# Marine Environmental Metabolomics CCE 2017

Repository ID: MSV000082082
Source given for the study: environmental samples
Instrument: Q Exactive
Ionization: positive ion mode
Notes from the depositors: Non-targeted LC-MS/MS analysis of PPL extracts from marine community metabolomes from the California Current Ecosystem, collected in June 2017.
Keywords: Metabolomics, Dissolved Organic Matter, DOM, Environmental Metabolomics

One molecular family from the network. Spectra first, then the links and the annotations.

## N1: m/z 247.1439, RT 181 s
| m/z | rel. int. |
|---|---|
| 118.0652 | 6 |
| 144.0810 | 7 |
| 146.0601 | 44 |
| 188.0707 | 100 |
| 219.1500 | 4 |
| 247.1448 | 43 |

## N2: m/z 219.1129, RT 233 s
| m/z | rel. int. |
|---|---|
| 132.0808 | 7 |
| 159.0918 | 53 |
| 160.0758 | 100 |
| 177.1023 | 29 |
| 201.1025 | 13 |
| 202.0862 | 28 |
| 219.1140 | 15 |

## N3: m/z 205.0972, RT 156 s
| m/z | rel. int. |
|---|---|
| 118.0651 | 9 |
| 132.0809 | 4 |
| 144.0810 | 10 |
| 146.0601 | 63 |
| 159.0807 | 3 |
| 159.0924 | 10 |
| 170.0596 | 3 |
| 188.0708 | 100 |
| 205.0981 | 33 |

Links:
N3 to N1: +42.0467, +C3H6
N3 to N2: +14.0157, +CH2

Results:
N1: Neutral losses: C3H9N (trimethylamine) to 188.0707. Hypaphorine, C14H18N2O2, [M+H]+, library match (level 2). SMILES C[N+](C)(C)C(Cc1c[nH]c2ccccc12)C(=O)[O-]
N3: Assigned ions: 188.0708 C11H10NO2+, 159.0924 C10H11N2+, 146.0601 C9H8NO+, 144.0810 C10H10N+, 132.0809 C9H10N+, 118.0651 C8H8N+. Level 2: Tryptophan | C11H12N2O2 | [M+H]+ | c1(CC(N)C(=O)O)c[nH]c2ccccc12 Alternative with the same formula: O=C(O)CNCc1c[nH]c2ccccc12.
N2: The precursor loses H3N (ammonia) to 202.0862. Level 3: C12H14N2O2 | [M+H]+ | N-Acetylserotonin or isomer | CC(=O)NCCc1c[nH]c2ccc(O)cc12 Alternative with the same formula: CC(NCc1c[nH]c2ccccc12)C(=O)O.
